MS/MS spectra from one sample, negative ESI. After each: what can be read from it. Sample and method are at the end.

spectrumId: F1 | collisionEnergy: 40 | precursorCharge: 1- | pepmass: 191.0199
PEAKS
111.0088   9999 = C5H3O3- (loss of CH4O4)
87.0090   4951 = C3H3O3- (loss of C3H4O4)
59.0137   3894 = C2H3O2- acetate or sugar cross-ring ion
85.0298   2978 = C4H5O2- (loss of C2H2O5)
57.0343   595 = C3H5O- (loss of C3H2O6)
129.0193   470 = C5H5O4- (loss of CH2O3)
191.0191   440 = precursor
180.0327   348
ID: C6H8O7, seen as [M-H]-. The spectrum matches Citric acid, OC(=O)CC(O)(CC(=O)O)C(=O)O (MSI level 2). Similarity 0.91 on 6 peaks. Observed at 16.2 min.

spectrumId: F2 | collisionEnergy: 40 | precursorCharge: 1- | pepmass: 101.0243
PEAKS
57.0343   9999 = C3H5O- (loss of CO2)
101.0244   6270 = precursor
59.0137   5204 = C2H3O2- (loss of C2H2O)
73.0295   5124 = C3H5O2- (loss of CO)
56.9955   3780
60.0172   2358
ID: Ion formula C4H5O3-; adduct and structure open. (p = 1.00). Observed at 16.2 min.

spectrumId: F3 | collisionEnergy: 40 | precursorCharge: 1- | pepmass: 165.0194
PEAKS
121.0296   9999 = C7H5O2- (loss of CO2)
165.0191   509 = precursor
77.0399   254
ID: Likely formula C8H6O4 ([M-H]-, ion C8H5O4-). (p = 0.99). Observed at 16.3 min.
Chance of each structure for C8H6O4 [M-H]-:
48% Terephthalic acid, O=C(O)c1ccc(C(=O)O)cc1
52% other

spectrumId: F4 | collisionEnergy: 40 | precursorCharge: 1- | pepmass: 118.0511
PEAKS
59.0137   9999 = C2H3O2- (loss of C2H5NO)
74.0249   272
72.0091   244
ID: Likely formula C4H9NO3 ([M-H]-, ion C4H8NO3-). Likely class: Carboxylic acids and derivatives. (p = 0.95). Observed at 16.3 min.
Chance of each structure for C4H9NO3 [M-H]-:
44% threonine, CC(O)C(N)C(=O)O
9% N-hydroxy-N-(2-hydroxyethyl)acetamide, CC(=O)N(O)CCO
8% .gamma.-Amino-.beta.-hydroxybutyric acid, NCC(O)CC(=O)O
8% N-ethoxy-N-hydroxyacetamide, CCON(O)C(C)=O
5% N-hydroxy-N-(1-hydroxyethyl)acetamide, CC(=O)N(O)C(C)O
26% other

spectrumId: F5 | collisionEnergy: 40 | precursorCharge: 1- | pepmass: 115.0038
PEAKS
71.0139   9999 = C3H3O2- (loss of CO2)
71.0504   6948
59.0137   2376 = C2H3O2- (loss of C2O2)
115.0038   1988 = precursor
70.8923   1456
52.9398   1161
ID: Ion formula C4H3O4-; adduct and structure open. (p = 1.00). Observed at 16.3 min.

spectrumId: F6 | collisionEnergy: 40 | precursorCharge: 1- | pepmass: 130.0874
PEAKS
130.0874   9999 = precursor
88.0407   391 = C3H6NO2- (loss of C3H6)
117.1378   91
60.9866   84
ID: Ion formula C6H12NO2-; adduct and structure open. (p = 0.98). Observed at 16.3 min.

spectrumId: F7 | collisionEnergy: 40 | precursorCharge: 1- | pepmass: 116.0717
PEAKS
116.0717   9999 = precursor
74.0249   664 = C2H4NO2- (loss of C3H6)
73.0296   296 = C3H5O2- (loss of C2H5N)
89.0148   179
72.0455   149 = C3H6NO- (loss of C2H4O)
68.0016   119
59.0138   113 = C2H3O2- (loss of C3H7N)
98.0247   105
63.0713   101
ID: Ion formula C5H10NO2-; adduct and structure open. Likely class: Carboxylic acids and derivatives. (p = 1.00). Observed at 16.3 min.

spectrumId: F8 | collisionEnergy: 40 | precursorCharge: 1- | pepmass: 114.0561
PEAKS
114.0560   9999 = precursor
66.0348   126 = C4H4N- (loss of CH4O2)
86.0252   98 = C3H4NO2- (loss of C2H4)
72.1028   79
58.9649   65
54.0326   63
ID: Ion formula C5H8NO2-; adduct and structure open. (p = 0.96). Observed at 16.3 min.

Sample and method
Species: Homo sapiens
MS platform: Thermo Q Exactive Plus Orbitrap
Preparation in this study: CD163 magnetic bead isolation of myeloid cells, dried, reconstituted in 50% acetonitrile; HILIC XBridge Amide column, Q Exactive Plus, positive/negative polarity switching, m/z 70-850.
Clinical group: glioblastoma
Material: peripheral blood myeloid cells
Run details: treatment: PBMC; chromatography: HILIC; Water''s Xbridge amide (100 x 3mm, 3.5 um)
Dataset: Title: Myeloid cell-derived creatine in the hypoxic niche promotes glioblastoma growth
